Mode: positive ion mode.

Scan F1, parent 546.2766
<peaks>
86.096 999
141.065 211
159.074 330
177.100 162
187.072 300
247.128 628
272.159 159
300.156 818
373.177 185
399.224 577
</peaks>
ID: C23H40N5O10+; most likely C23H39N5O10 as [M+H]+. No structure assigned. Elutes at 114 s.
Peak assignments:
399.224 = C18H31N4O6+
373.177 = C20H25N2O5+
272.159 = C12H22N3O4+
247.128 = C10H19N2O5+
187.072 = C7H11N2O4+
141.065 = C6H9N2O2+
86.096 = C5H12N+

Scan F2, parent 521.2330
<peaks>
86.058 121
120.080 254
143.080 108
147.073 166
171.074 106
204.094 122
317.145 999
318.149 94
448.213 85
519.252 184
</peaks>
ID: C23H33N6O8+; most likely C23H32N6O8 as [M+H]+. No structure assigned. Elutes at 76 s.
Peak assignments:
317.145 = C12H21N4O6+
171.074 = C5H9N5O2+•
Structure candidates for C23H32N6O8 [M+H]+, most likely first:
NCC(=O)NC(Cc1ccccc1)C(=O)N1CC(O)CC1C(=O)NCC(=O)NC(CCC(N)=O)C(=O)O (in silico) 0.21
other 0.79

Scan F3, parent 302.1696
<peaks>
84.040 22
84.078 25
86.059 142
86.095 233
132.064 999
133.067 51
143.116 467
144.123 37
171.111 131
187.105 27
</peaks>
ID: C13H24N3O5+; most likely C13H23N3O5 as [M+H]+. No structure assigned. Elutes at 41 s.
Peak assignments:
143.116 = C7H15N2O+
132.064 = C5H10NO3+
86.095 = C5H12N+
86.059 = C4H8NO+
Structure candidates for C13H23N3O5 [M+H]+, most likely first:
CC(C)CC(NC(=O)CN)C(=O)N1CC(O)CC1C(=O)O 0.27
CCC(C)C(NC(=O)CN)C(=O)N1CC(O)CC1C(=O)O (in silico) 0.06
other 0.67

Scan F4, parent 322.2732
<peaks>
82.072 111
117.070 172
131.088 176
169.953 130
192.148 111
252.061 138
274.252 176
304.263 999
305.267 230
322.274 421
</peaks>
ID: The ion is C20H36NO2+. Elutes at 223 s.
Peak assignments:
322.274 = C20H36NO2+ (precursor)
304.263 = C20H34NO+ loss of H2O
274.252 = C19H32N+ loss of CH4O2
117.070 = C9H9+

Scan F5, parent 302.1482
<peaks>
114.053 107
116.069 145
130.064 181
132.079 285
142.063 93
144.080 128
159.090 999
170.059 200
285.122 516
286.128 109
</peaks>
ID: C16H19N3O3, [M+H]+: trp-pro or an isomer (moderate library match). NC(Cc1c[nH]c2ccccc12)C(=O)N1CCCC1C(=O)O. Class: Carboxylic acids and derivatives. Elutes at 143 s.
Peak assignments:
285.122 = C16H17N2O3+ loss of NH3
170.059 = C11H8NO+
144.080 = C10H10N+

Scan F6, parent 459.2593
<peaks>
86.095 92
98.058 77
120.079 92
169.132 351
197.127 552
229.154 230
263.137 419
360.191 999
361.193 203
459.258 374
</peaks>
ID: C24H35N4O5+; most likely C24H34N4O5 as [M+H]+. No structure assigned. Likely class: Polypeptides. Elutes at 152 s.
Peak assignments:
459.258 = C24H35N4O5+ (precursor)
360.191 = C19H26N3O4+ loss of C5H9NO
263.137 = C14H19N2O3+
229.154 = C11H21N2O3+
197.127 = C10H17N2O2+
169.132 = C9H17N2O+
Structure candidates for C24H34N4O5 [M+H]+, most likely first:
CC(C)C(N)C(=O)N1CCCC1C(=O)N1CCCC1C(=O)NC(Cc1ccccc1)C(=O)O (in silico) 0.23
other 0.77

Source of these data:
Organism listed for the study: Homo sapiens
MS platform: maXis
Preparation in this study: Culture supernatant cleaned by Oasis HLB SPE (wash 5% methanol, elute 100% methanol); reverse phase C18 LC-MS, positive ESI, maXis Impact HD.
Sample metadata: extract: SPE, 100% methanol elution; setting: anaerobic; material: culture supernatant; method: C18 reverse phase, positive ESI, maXis Impact HD; strain: Bacteroides sp. 1 1 30; medium: brain heart infusion broth
Dataset: HMP cultures full set
